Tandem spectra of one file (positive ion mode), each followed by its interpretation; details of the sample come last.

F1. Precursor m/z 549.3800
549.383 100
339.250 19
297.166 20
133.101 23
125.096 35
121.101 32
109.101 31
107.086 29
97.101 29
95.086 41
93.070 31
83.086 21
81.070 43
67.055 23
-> Ion formula C32H53O7+; adduct and structure open. Another ion of the same compound would help confirm this. Elutes at 5.3 min.
Peaks: 67.055 C5H7+; 81.070 C6H9+; 83.086 C6H11+; 93.070 C7H9+; 95.086 C7H11+; 97.101 C7H13+; 107.086 C8H11+; 109.101 C8H13+; 125.096 C8H13O+; 549.383 C32H53O7+ (precursor)

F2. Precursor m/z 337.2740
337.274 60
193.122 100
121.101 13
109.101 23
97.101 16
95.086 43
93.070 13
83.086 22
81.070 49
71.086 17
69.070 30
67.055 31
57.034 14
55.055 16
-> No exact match. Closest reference: FA 18:1;O methyl ester ([M+H-H2O]+ 295.2632), shifted by +42.0106 (+C2H2O). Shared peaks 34, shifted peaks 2. That gives C21H37O3+. The formula is firmer than the structure. Elutes at 5.5 min.
Peaks: 55.055 C4H7+; 67.055 C5H7+; 69.070 C5H9+; 71.086 C5H11+; 81.070 C6H9+; 83.086 C6H11+; 93.070 C7H9+; 95.086 C7H11+; 97.101 C7H13+; 109.101 C8H13+; 193.122 C12H17O2+ (loss of C9H20O); 337.274 C21H37O3+ (precursor)

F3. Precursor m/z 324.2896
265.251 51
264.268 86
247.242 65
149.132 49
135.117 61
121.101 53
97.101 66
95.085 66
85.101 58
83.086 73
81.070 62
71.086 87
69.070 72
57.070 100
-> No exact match. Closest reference: FA 18:1 amide ([M+H]+ 282.2791), shifted by +42.0106 (+C2H2O). (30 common, 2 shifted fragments) That gives C20H37NO2 ([M+H]+). Probably an acetyl group added; the site is not known. Treat the relationship as a lead only. Elutes at 5.4 min.
Peaks: 57.070 C4H9+; 69.070 C5H9+; 71.086 C5H11+; 81.070 C6H9+; 83.086 C6H11+; 85.101 C6H13+; 95.085 C7H11+; 97.101 C7H13+; 149.132 C11H17+ (loss of C9H21NO2); 247.242 C18H31+ (loss of C2H7NO2); 265.251 C18H33O+ (loss of C2H5NO)

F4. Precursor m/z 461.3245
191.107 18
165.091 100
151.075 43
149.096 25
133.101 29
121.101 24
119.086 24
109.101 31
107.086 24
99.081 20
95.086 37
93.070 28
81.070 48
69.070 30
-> Ion formula C28H45O5+; adduct and structure open. Elutes at 5.0 min.
Peaks: 69.070 C5H9+; 81.070 C6H9+; 93.070 C7H9+; 95.086 C7H11+; 99.081 C6H11O+; 107.086 C8H11+; 109.101 C8H13+; 119.086 C9H11+; 149.096 C10H13O+; 151.075 C9H11O2+; 165.091 C10H13O2+; 191.107 C12H15O2+

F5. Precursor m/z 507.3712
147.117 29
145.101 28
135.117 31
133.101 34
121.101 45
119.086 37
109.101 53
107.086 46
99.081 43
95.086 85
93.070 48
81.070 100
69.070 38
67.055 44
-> Ion formula C30H51O6+; adduct and structure open. Elutes at 5.2 min.
Peaks: 67.055 C5H7+; 69.070 C5H9+; 81.070 C6H9+; 93.070 C7H9+; 95.086 C7H11+; 99.081 C6H11O+; 107.086 C8H11+; 109.101 C8H13+; 119.086 C9H11+; 145.101 C11H13+; 147.117 C11H15+

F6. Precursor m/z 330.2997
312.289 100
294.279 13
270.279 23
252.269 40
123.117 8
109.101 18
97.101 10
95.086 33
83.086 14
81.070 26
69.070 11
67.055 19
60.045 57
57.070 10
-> Ion C19H40NO3+, likely [M+H]+ of C19H39NO3; structure open. Class: Sphingolipids. Elutes at 5.3 min.
Peaks: 57.070 C4H9+; 60.045 C2H6NO+; 67.055 C5H7+; 69.070 C5H9+; 81.070 C6H9+; 83.086 C6H11+; 95.086 C7H11+; 97.101 C7H13+; 109.101 C8H13+; 123.117 C9H15+; 252.269 C17H34N+ (loss of C2H6O3); 270.279 C17H36NO+ (loss of C2H4O2); 294.279 C19H36NO+ (loss of 2 H2O); 312.289 C19H38NO2+ (loss of H2O)

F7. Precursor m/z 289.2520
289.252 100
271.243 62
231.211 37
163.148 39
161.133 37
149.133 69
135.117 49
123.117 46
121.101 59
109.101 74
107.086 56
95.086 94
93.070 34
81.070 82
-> Ion formula C20H33O+; adduct and structure open. Elutes at 5.2 min.
Peaks: 81.070 C6H9+; 93.070 C7H9+ (loss of C13H24O); 95.086 C7H11+ (loss of C13H22O); 107.086 C8H11+ (loss of C12H22O); 109.101 C8H13+ (loss of C12H20O); 123.117 C9H15+ (loss of C11H18O); 149.133 C11H17+ (loss of C9H16O); 161.133 C12H17+ (loss of C8H16O); 163.148 C12H19+ (loss of C8H14O); 231.211 C17H27+ (loss of C3H6O); 271.243 C20H31+ (loss of H2O); 289.252 C20H33O+ (precursor)

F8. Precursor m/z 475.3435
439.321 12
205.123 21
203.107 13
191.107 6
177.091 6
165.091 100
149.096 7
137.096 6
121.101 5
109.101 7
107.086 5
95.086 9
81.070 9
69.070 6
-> Ion formula C29H47O5+; adduct and structure open. Class: Prenol lipids. Elutes at 5.2 min.
Peaks: 69.070 C5H9+; 81.070 C6H9+; 95.086 C7H11+; 107.086 C8H11+; 109.101 C8H13+; 137.096 C9H13O+; 149.096 C10H13O+; 165.091 C10H13O2+; 177.091 C11H13O2+; 191.107 C12H15O2+; 203.107 C13H15O2+; 205.123 C13H17O2+; 439.321 C29H43O3+ (loss of 2 H2O)

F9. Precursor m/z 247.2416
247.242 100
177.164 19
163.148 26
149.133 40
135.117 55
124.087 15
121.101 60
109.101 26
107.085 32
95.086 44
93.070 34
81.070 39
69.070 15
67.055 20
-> Ion formula C18H31+; adduct and structure open. Elutes at 5.4 min.
Peaks: 67.055 C5H7+ (loss of C13H24); 69.070 C5H9+ (loss of C13H22); 81.070 C6H9+ (loss of C12H22); 93.070 C7H9+ (loss of C11H22); 95.086 C7H11+ (loss of C11H20); 107.085 C8H11+ (loss of C10H20); 109.101 C8H13+ (loss of C10H18); 149.133 C11H17+ (loss of C7H14); 163.148 C12H19+ (loss of C6H12); 177.164 C13H21+ (loss of C5H10); 247.242 C18H31+ (precursor)

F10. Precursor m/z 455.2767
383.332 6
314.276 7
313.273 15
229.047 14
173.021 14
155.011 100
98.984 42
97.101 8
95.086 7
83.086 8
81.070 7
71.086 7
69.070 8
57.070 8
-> Ion C21H44O8P+, likely [M+H]+ of C21H43O8P; structure open. Class: Glycerophospholipids. Elutes at 5.0 min.
Peaks: 57.070 C4H9+; 69.070 C5H9+; 71.086 C5H11+; 81.070 C6H9+; 83.086 C6H11+; 95.086 C7H11+; 97.101 C7H13+; 98.984 H4O4P+; 155.011 C3H8O5P+; 173.021 C3H10O6P+; 229.047 C6H14O7P+; 313.273 C19H37O3+ (loss of C2H7O5P)

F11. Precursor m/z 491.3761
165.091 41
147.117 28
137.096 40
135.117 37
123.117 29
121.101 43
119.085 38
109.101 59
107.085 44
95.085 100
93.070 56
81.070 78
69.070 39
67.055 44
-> Ion formula C30H51O5+; adduct and structure open. Elutes at 5.4 min.
Peaks: 67.055 C5H7+; 69.070 C5H9+; 81.070 C6H9+; 93.070 C7H9+; 95.085 C7H11+; 107.085 C8H11+; 109.101 C8H13+; 119.085 C9H11+; 123.117 C9H15+; 137.096 C9H13O+; 147.117 C11H15+; 165.091 C10H13O2+

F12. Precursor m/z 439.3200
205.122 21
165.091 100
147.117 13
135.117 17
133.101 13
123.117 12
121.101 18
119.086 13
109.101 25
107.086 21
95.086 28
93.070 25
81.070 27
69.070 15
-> Ion formula C29H43O3+; adduct and structure open. Class: Prenol lipids. Elutes at 5.3 min.
Peaks: 69.070 C5H9+; 81.070 C6H9+; 93.070 C7H9+; 95.086 C7H11+; 107.086 C8H11+; 109.101 C8H13+; 119.086 C9H11+; 123.117 C9H15+; 147.117 C11H15+; 165.091 C10H13O2+; 205.122 C13H17O2+
Possible structures (probability): CC(=CCCC(C)=CCCC1(C)CCc2c(C)c(O)c(C)c(C)c2O1)CCC=C(CO)CO as [M+H-H2O]+, p=0.15; CC(=CCCC(C)=CCCC1(C)CCc2c(C)c(O)c(C)c(C)c2O1)CCC=C1COC1 as [M+H]+, p=0.04; CC(=CCCC(C)=CCCC(C)(O)CCc1c(C)c(O)c(C)c(C)c1O)CCC=C1COC1 as [M+H-H2O]+, p=0.04; not listed, p=0.77

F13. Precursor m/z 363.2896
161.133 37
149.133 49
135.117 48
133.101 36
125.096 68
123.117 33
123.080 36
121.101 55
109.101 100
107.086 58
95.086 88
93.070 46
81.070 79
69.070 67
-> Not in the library, but it fragments like FA 18:4 ethyl ester offset by +58.0419 = +C3H6O. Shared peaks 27, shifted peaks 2. So [M+H]+ of C23H38O3. The scaffold is a hypothesis. Elutes at 5.4 min.
Peaks: 69.070 C5H9+; 81.070 C6H9+; 93.070 C7H9+; 95.086 C7H11+; 107.086 C8H11+; 109.101 C8H13+; 123.080 C8H11O+; 123.117 C9H15+; 125.096 C8H13O+; 149.133 C11H17+; 161.133 C12H17+

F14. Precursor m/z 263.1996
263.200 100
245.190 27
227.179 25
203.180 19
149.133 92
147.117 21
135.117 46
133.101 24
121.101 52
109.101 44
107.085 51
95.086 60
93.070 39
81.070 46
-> Ion formula C17H27O2+; adduct and structure open. Elutes at 5.4 min.
Peaks: 81.070 C6H9+ (loss of C11H18O2); 93.070 C7H9+ (loss of C10H18O2); 95.086 C7H11+ (loss of C10H16O2); 107.085 C8H11+ (loss of C9H16O2); 109.101 C8H13+ (loss of C9H14O2); 147.117 C11H15+ (loss of C6H12O2); 149.133 C11H17+ (loss of C6H10O2); 203.180 C15H23+ (loss of C2H4O2); 227.179 C17H23+ (loss of 2 H2O); 245.190 C17H25O+ (loss of H2O); 263.200 C17H27O2+ (precursor)

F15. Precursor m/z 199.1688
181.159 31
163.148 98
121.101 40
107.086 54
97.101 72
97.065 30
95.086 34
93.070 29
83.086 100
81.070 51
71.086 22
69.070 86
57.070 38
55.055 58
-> Ion formula C12H23O2+; adduct and structure open. Elutes at 5.4 min.
Peaks: 55.055 C4H7+ (loss of C8H16O2); 57.070 C4H9+ (loss of C8H14O2); 69.070 C5H9+ (loss of C7H14O2); 71.086 C5H11+ (loss of C7H12O2); 81.070 C6H9+ (loss of C6H14O2); 83.086 C6H11+ (loss of C6H12O2); 93.070 C7H9+ (loss of C5H14O2); 95.086 C7H11+ (loss of C5H12O2); 97.065 C6H9O+ (loss of C6H14O); 97.101 C7H13+ (loss of C5H10O2); 107.086 C8H11+ (loss of C4H12O2); 163.148 C12H19+ (loss of 2 H2O); 181.159 C12H21O+ (loss of H2O)
Possible structures (probability): 5-Dodecanolide, CCCCCCCC1CCCC(=O)O1 as [M+H]+, p=0.30; 3-hydroxylauric acid, CCCCCCCCCC(O)CC(=O)O as [M+H-H2O]+, p=0.03; not listed, p=0.67

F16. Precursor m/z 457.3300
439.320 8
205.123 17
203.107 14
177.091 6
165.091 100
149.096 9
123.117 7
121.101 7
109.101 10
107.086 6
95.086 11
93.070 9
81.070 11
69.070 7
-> Ion formula C29H45O4+; adduct and structure open. Class: Prenol lipids. Elutes at 5.2 min.
Peaks: 69.070 C5H9+; 81.070 C6H9+; 93.070 C7H9+; 95.086 C7H11+; 107.086 C8H11+; 109.101 C8H13+; 123.117 C9H15+; 149.096 C10H13O+; 165.091 C10H13O2+; 177.091 C11H13O2+; 203.107 C13H15O2+; 205.123 C13H17O2+; 439.320 C29H43O3+ (loss of H2O)

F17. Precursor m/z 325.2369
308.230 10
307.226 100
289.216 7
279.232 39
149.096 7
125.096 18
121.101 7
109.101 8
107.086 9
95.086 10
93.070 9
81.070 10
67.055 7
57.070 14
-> Ion C19H33O4+, likely [M+H]+ of C19H32O4; structure open. Elutes at 5.0 min.
Peaks: 57.070 C4H9+; 67.055 C5H7+; 81.070 C6H9+; 93.070 C7H9+; 95.086 C7H11+; 107.086 C8H11+; 109.101 C8H13+; 125.096 C8H13O+; 149.096 C10H13O+ (loss of C9H20O3); 279.232 C18H31O2+ (loss of CH2O2); 289.216 C19H29O2+ (loss of 2 H2O); 307.226 C19H31O3+ (loss of H2O)

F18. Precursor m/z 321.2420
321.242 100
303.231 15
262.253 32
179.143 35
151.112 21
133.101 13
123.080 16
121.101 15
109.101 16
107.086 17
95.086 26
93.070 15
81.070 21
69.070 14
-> Ion formula C20H33O3+; adduct and structure open. Elutes at 5.2 min.
Peaks: 69.070 C5H9+; 81.070 C6H9+; 93.070 C7H9+; 95.086 C7H11+; 107.086 C8H11+; 109.101 C8H13+; 123.080 C8H11O+ (loss of C12H22O2); 151.112 C10H15O+ (loss of C10H18O2); 179.143 C12H19O+ (loss of C8H14O2); 303.231 C20H31O2+ (loss of H2O); 321.242 C20H33O3+ (precursor)

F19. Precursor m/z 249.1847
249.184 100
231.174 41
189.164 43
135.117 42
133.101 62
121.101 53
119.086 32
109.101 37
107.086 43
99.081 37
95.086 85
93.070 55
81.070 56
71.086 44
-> Level 3: related to FA 20:4, with -C4H8 (-56.0626 Da). (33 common, 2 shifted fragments) So [M+H]+ of C16H24O2. Reads as C4H8 fewer (shorter chain). The link is tentative. Elutes at 5.3 min.
Peaks: 71.086 C5H11+ (loss of C11H14O2); 81.070 C6H9+ (loss of C10H16O2); 93.070 C7H9+ (loss of C9H16O2); 95.086 C7H11+ (loss of C9H14O2); 99.081 C6H11O+ (loss of C10H14O); 107.086 C8H11+ (loss of C8H14O2); 109.101 C8H13+ (loss of C8H12O2); 119.086 C9H11+ (loss of C7H14O2); 189.164 C14H21+ (loss of C2H4O2); 231.174 C16H23O+ (loss of H2O); 249.184 C16H25O2+ (precursor)

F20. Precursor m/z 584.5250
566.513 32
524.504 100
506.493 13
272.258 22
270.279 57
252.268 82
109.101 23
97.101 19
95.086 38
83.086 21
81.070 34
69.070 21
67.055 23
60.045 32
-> Ion formula C35H70NO5+; adduct and structure open. Elutes at 5.5 min.
Peaks: 60.045 C2H6NO+; 67.055 C5H7+; 69.070 C5H9+; 81.070 C6H9+; 83.086 C6H11+; 95.086 C7H11+; 97.101 C7H13+; 109.101 C8H13+; 252.268 C17H34N+; 270.279 C17H36NO+; 272.258 C16H34NO2+; 506.493 C33H64NO2+ (loss of C2H6O3); 524.504 C33H66NO3+ (loss of C2H4O2); 566.513 C35H68NO4+ (loss of H2O)

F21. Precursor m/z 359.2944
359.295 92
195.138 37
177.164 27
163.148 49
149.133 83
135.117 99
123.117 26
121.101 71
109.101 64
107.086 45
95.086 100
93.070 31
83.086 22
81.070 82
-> Ion formula C24H39O2+; adduct and structure open. Class: Steroids and steroid derivatives. Elutes at 5.3 min.
Peaks: 81.070 C6H9+; 83.086 C6H11+; 93.070 C7H9+; 95.086 C7H11+; 107.086 C8H11+; 109.101 C8H13+; 123.117 C9H15+; 149.133 C11H17+; 163.148 C12H19+ (loss of C12H20O2); 177.164 C13H21+ (loss of C11H18O2); 195.138 C12H19O2+ (loss of C12H20); 359.295 C24H39O2+ (precursor)

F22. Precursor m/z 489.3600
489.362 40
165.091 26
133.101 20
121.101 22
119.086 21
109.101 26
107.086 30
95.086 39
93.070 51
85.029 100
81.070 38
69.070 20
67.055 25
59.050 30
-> Ion formula C30H49O5+; adduct and structure open. Elutes at 5.1 min.
Peaks: 59.050 C3H7O+; 67.055 C5H7+; 69.070 C5H9+; 81.070 C6H9+; 85.029 C4H5O2+; 93.070 C7H9+; 95.086 C7H11+; 107.086 C8H11+; 109.101 C8H13+; 119.086 C9H11+; 165.091 C10H13O2+; 489.362 C30H49O5+ (precursor)

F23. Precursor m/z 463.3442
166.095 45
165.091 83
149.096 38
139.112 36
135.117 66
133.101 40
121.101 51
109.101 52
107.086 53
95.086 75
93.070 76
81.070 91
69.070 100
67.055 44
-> Ion formula C28H47O5+; adduct and structure open. Elutes at 5.2 min.
Peaks: 67.055 C5H7+; 69.070 C5H9+; 81.070 C6H9+; 93.070 C7H9+; 95.086 C7H11+; 107.086 C8H11+; 109.101 C8H13+; 139.112 C9H15O+; 149.096 C10H13O+; 165.091 C10H13O2+

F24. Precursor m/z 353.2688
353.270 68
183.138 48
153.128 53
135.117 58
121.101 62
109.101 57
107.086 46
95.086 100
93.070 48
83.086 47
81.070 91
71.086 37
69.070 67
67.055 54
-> Ion formula C21H37O4+; adduct and structure open. Elutes at 5.2 min.
Peaks: 67.055 C5H7+; 69.070 C5H9+; 71.086 C5H11+; 81.070 C6H9+; 83.086 C6H11+; 93.070 C7H9+; 95.086 C7H11+; 107.086 C8H11+; 109.101 C8H13+; 153.128 C10H17O+; 183.138 C11H19O2+ (loss of C10H18O2); 353.270 C21H37O4+ (precursor)

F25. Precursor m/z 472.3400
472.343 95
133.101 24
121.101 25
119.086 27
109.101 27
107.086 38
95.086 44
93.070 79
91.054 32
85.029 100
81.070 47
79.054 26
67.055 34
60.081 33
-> Ion formula C29H46NO4+; adduct and structure open. Class: Fatty Acyls. Elutes at 5.3 min.
Peaks: 60.081 C3H10N+; 67.055 C5H7+; 79.054 C6H7+; 81.070 C6H9+; 85.029 C4H5O2+; 91.054 C7H7+; 93.070 C7H9+; 95.086 C7H11+; 107.086 C8H11+; 109.101 C8H13+; 119.086 C9H11+; 472.343 C29H46NO4+ (precursor)

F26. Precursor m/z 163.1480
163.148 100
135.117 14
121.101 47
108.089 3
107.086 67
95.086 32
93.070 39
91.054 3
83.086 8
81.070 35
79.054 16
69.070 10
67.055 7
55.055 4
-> Ion formula C12H19+; adduct and structure open. Elutes at 5.4 min.
Peaks: 55.055 C4H7+ (loss of C8H12); 67.055 C5H7+ (loss of C7H12); 69.070 C5H9+ (loss of C7H10); 79.054 C6H7+ (loss of C6H12); 81.070 C6H9+ (loss of C6H10); 83.086 C6H11+ (loss of C6H8); 91.054 C7H7+ (loss of C5H12); 93.070 C7H9+ (loss of C5H10); 95.086 C7H11+ (loss of C5H8); 107.086 C8H11+ (loss of C4H8); 163.148 C12H19+ (precursor)

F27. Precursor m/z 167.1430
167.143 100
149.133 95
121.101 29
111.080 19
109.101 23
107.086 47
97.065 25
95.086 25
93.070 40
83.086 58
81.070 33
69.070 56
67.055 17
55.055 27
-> Ion formula C11H19O+; adduct and structure open. Elutes at 5.4 min.
Peaks: 55.055 C4H7+ (loss of C7H12O); 67.055 C5H7+ (loss of C6H12O); 69.070 C5H9+ (loss of C6H10O); 81.070 C6H9+ (loss of C5H10O); 83.086 C6H11+ (loss of C5H8O); 93.070 C7H9+ (loss of C4H10O); 95.086 C7H11+ (loss of C4H8O); 97.065 C6H9O+ (loss of C5H10); 107.086 C8H11+ (loss of C3H8O); 109.101 C8H13+ (loss of C3H6O); 111.080 C7H11O+ (loss of C4H8); 149.133 C11H17+ (loss of H2O); 167.143 C11H19O+ (precursor)

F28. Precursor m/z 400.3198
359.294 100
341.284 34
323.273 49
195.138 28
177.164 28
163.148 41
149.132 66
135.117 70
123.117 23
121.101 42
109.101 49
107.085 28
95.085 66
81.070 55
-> Ion formula C26H42NO2+; adduct and structure open. Class: Steroids and steroid derivatives. Elutes at 5.4 min.
Peaks: 81.070 C6H9+; 95.085 C7H11+; 107.085 C8H11+; 109.101 C8H13+; 123.117 C9H15+; 149.132 C11H17+; 163.148 C12H19+; 177.164 C13H21+; 195.138 C12H19O2+; 323.273 C24H35+ (loss of C2H7NO2); 341.284 C24H37O+ (loss of C2H5NO); 359.294 C24H39O2+ (loss of C2H3N)

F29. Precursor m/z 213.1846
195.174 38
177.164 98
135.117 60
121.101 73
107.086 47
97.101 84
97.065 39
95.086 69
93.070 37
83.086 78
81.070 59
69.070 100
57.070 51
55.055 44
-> Ion formula C13H25O2+; adduct and structure open. Elutes at 5.4 min.
Peaks: 55.055 C4H7+ (loss of C9H18O2); 57.070 C4H9+ (loss of C9H16O2); 69.070 C5H9+ (loss of C8H16O2); 81.070 C6H9+ (loss of C7H16O2); 83.086 C6H11+ (loss of C7H14O2); 93.070 C7H9+ (loss of C6H16O2); 95.086 C7H11+ (loss of C6H14O2); 97.065 C6H9O+ (loss of C7H16O); 97.101 C7H13+ (loss of C6H12O2); 107.086 C8H11+ (loss of C5H14O2); 177.164 C13H21+ (loss of 2 H2O); 195.174 C13H23O+ (loss of H2O)
Possible structures (probability): 13-Hydroxytridecanoic acid, O=C(O)CCCCCCCCCCCCO as [M+H-H2O]+, p=0.04; delta-Tridecalactone, CCCCCCCCC1CCCC(=O)O1 as [M+H]+, p=0.04; 8-hydroxytridecanoic acid, CCCCCC(O)CCCCCCC(=O)O as [M+H-H2O]+, p=0.03; not listed, p=0.89

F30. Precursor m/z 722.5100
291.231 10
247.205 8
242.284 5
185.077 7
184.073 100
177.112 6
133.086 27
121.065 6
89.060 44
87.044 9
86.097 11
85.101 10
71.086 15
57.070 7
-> Formula only (level 4): ion C41H73NO7P+; adduct uncertain. Elutes at 5.4 min.
Peaks: 57.070 C4H9+; 71.086 C5H11+; 85.101 C6H13+; 86.097 C5H12N+; 87.044 C4H7O2+; 121.065 C8H9O+; 184.073 C5H15NO4P+; 242.284 C16H36N+; 247.205 C17H27O+; 291.231 C19H31O2+

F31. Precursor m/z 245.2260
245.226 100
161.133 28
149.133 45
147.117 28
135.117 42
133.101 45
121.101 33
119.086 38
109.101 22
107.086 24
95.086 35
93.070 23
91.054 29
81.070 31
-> Ion formula C18H29+; adduct and structure open. Elutes at 5.5 min.
Peaks: 81.070 C6H9+ (loss of C12H20); 91.054 C7H7+ (loss of C11H22); 93.070 C7H9+ (loss of C11H20); 95.086 C7H11+ (loss of C11H18); 107.086 C8H11+ (loss of C10H18); 109.101 C8H13+ (loss of C10H16); 119.086 C9H11+ (loss of C9H18); 147.117 C11H15+ (loss of C7H14); 149.133 C11H17+ (loss of C7H12); 161.133 C12H17+ (loss of C6H12); 245.226 C18H29+ (precursor)

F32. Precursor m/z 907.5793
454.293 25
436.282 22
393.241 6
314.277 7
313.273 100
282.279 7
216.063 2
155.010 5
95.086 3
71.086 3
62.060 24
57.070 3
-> Ion formula C42H89N2O14P2+; adduct and structure open. Class: Glycerophospholipids. Elutes at 5.1 min.
Peaks: 62.060 C2H8NO+; 155.010 C3H8O5P+; 282.279 C18H36NO+; 313.273 C19H37O3+

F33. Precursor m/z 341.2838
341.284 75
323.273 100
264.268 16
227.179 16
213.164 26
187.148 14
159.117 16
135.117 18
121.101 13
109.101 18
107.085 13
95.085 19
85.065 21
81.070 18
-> Ion formula C24H37O+; adduct and structure open. Class: Steroids and steroid derivatives. Elutes at 5.4 min.
Peaks: 81.070 C6H9+; 85.065 C5H9O+; 95.085 C7H11+; 107.085 C8H11+; 109.101 C8H13+; 159.117 C12H15+ (loss of C12H22O); 187.148 C14H19+ (loss of C10H18O); 213.164 C16H21+ (loss of C8H16O); 227.179 C17H23+ (loss of C7H14O); 323.273 C24H35+ (loss of H2O); 341.284 C24H37O+ (precursor)

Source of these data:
Sample origin: Homo sapiens
Instrument: Q Exactive
Preparation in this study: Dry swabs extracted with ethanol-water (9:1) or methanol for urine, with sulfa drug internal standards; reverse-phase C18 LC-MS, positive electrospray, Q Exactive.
Clinical group: healthy
Extract: ethanol-water (9:1)
Method: C18 positive ESI, Q Exactive
Material: feces
Project: Amerindians UrbanizationGradient
